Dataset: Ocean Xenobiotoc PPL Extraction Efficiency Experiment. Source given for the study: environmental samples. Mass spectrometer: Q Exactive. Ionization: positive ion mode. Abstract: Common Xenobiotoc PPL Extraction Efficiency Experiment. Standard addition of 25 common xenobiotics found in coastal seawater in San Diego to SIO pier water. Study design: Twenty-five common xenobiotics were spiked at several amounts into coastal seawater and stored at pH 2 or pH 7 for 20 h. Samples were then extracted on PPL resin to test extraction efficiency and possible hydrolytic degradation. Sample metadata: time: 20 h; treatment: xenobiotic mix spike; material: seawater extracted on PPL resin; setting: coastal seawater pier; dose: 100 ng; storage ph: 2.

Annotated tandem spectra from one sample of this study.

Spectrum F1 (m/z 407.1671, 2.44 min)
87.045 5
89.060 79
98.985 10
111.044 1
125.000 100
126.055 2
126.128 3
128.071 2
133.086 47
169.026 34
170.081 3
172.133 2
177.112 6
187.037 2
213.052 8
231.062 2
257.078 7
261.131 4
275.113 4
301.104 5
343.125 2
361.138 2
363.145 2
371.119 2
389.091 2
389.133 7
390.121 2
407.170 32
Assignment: Likely formula C14H31O11P ([M+H]+, ion C14H32O11P+). Likely class: Organic phosphoric acids and derivatives. Confidence 0.98.
Peak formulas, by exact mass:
  87.045 C4H7O2+
  89.060 C4H9O2+
  98.985 H4O4P+
  125.000 C2H6O4P+
  133.086 C6H13O3+
  169.026 C4H10O5P+
  177.112 C8H17O4+
  213.052 C6H14O6P+
  275.113 C12H19O7+
  407.170 precursor
Possible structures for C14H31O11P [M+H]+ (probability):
  O=P(O)(O)OCCOCCOCCOCCOCCOCCOCCO (in silico): 0.20
  none of these: 0.80

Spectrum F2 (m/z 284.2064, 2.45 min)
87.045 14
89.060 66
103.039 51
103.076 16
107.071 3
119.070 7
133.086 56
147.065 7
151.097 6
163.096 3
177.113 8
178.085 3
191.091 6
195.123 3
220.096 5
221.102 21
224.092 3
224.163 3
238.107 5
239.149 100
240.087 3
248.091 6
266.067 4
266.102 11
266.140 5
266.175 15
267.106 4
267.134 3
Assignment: Likely formula C12H26O6 ([M+NH4]+, ion C12H30NO6+). Confidence 0.90.
Peak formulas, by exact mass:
  87.045 C4H7O2+
  89.060 C4H9O2+
  103.039 C4H7O3+
  103.076 C5H11O2+
  119.070 C5H11O3+
  133.086 C6H13O3+
  147.065 C6H11O4+
  151.097 C6H15O4+
  239.149 C10H23O6+ (C2H7N lost)

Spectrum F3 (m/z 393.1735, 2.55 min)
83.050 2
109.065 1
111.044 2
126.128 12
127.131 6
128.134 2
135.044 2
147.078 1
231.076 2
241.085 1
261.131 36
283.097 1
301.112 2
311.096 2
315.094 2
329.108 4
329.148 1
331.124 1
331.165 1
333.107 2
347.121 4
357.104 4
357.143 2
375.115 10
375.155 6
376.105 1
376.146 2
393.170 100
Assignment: No confident match or formula.

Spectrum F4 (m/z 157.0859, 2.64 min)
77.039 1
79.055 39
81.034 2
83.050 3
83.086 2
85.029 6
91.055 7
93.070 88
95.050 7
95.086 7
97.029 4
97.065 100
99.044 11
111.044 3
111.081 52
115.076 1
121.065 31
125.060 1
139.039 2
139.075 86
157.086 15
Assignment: Likely formula C8H12O3 ([M+H]+, ion C8H13O3+). Confidence 0.91.
Peak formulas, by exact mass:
  79.055 C6H7+ (C2H6O3 lost)
  85.029 C4H5O2+ (C4H8O lost)
  91.055 C7H7+ (CH6O3 lost)
  93.070 C7H9+ (CH2O2 + H2O lost)
  95.050 C6H7O+ (C2H6O2 lost)
  95.086 C7H11+ (CH2O3 lost)
  97.029 C5H5O2+ (C3H8O lost)
  97.065 C6H9O+ (C2H4O2 lost)
  99.044 C5H7O2+ (C3H6O lost)
  111.081 C7H11O+ (CH2O2 lost)
  121.065 C8H9O+ (2 H2O lost)
  139.075 C8H11O2+ (H2O lost)
  157.086 precursor
Possible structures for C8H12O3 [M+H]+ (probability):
  4-(3-oxobutyl)oxolan-2-one, CC(=O)CCC1COC(=O)C1: 0.07
  5-(3-oxobutyl)oxolan-2-one, CC(=O)CCC1CCC(=O)O1: 0.07
  5,5-dimethyl-3,3a,6,6a-tetrahydrofuro[3,2-b]furan-2-one, CC1(C)CC2OC(=O)CC2O1: 0.06
  none of these: 0.80

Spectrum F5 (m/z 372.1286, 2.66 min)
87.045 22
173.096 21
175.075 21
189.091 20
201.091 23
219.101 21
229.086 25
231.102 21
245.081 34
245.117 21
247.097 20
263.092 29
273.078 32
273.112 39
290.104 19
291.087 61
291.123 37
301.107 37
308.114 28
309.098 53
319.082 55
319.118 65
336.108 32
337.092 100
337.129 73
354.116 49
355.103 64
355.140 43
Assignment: Ion formula C16H22NO9+; adduct and structure open. Confidence 1.00.
Peak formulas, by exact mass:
  87.045 C4H7O2+
  173.096 C12H13O+
  175.075 C11H11O2+
  189.091 C12H13O2+
  201.091 C13H13O2+
  229.086 C14H13O3+
  231.102 C14H15O3+
  245.081 C14H13O4+
  245.117 C15H17O3+
  247.097 C14H15O4+
  263.092 C14H15O5+
  290.104 C15H16NO5+ (CH6O4 lost)
  291.087 C15H15O6+ (CH7NO3 lost)
  308.114 C15H18NO6+ (CH2O2 + H2O lost)
  309.098 C15H17O7+ (CH5NO2 lost)
  319.082 C16H15O7+ (2 H2O + NH3 lost)
  336.108 C16H18NO7+ (2 H2O lost)
  337.092 C16H17O8+ (H2O + NH3 lost)
  355.103 C16H19O9+ (NH3 lost)

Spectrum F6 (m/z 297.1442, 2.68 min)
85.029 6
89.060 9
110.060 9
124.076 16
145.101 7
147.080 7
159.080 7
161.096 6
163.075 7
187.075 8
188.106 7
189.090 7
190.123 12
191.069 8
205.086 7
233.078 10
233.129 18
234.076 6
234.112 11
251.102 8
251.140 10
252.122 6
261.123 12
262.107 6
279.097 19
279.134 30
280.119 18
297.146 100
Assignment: Ion formula C14H21N2O5+; adduct and structure open. Confidence 0.99.
Peak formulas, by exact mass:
  85.029 C4H5O2+
  89.060 C4H9O2+
  110.060 C6H8NO+
  124.076 C7H10NO+
  145.101 C11H13+
  147.080 C10H11O+
  159.080 C11H11O+
  161.096 C11H13O+
  163.075 C10H11O2+
  190.123 C12H16NO+
  205.086 C12H13O3+ (C2H8N2O2 lost)
  233.129 C13H17N2O2+ (CH2O2 + H2O lost)
  251.140 C13H19N2O3+ (CH2O2 lost)
  262.107 C14H16NO4+ (H2O + NH3 lost)
  279.134 C14H19N2O4+ (H2O lost)
  280.119 C14H18NO5+ (NH3 lost)
  297.146 precursor

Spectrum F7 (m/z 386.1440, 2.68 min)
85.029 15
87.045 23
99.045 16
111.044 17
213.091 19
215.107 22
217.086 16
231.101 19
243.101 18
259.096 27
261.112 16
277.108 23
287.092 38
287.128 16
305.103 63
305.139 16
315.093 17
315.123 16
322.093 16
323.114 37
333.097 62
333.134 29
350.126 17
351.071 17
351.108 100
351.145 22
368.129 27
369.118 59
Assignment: Likely formula C17H20O9 ([M+NH4]+, ion C17H24NO9+). Confidence 0.96.
Peak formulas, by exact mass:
  85.029 C4H5O2+
  87.045 C4H7O2+
  99.045 C5H7O2+
  111.044 C6H7O2+
  213.091 C14H13O2+
  215.107 C14H15O2+
  217.086 C13H13O3+
  243.101 C15H15O3+
  277.108 C15H17O5+
  287.092 C16H15O5+ (CH9NO4 lost)
  305.103 C16H17O6+ (CH7NO3 lost)
  322.093 C15H16NO7+ (C2H8O2 lost)
  323.114 C16H19O7+ (CH5NO2 lost)
  333.097 C17H17O7+ (2 H2O + NH3 lost)
  351.108 C17H19O8+ (H2O + NH3 lost)
  369.118 C17H21O9+ (NH3 lost)

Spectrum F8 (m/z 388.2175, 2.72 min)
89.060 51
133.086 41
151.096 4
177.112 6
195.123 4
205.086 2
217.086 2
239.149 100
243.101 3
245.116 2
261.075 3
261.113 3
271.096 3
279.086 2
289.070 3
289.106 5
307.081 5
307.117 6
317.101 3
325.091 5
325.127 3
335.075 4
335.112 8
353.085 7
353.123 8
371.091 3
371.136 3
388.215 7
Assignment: Likely formula C15H30O10 ([M+NH4]+, ion C15H34NO10+). Confidence 0.95.
Peak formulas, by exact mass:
  89.060 C4H9O2+
  133.086 C6H13O3+
  151.096 C6H15O4+
  177.112 C8H17O4+
  195.123 C8H19O5+
  239.149 C10H23O6+
  388.215 precursor
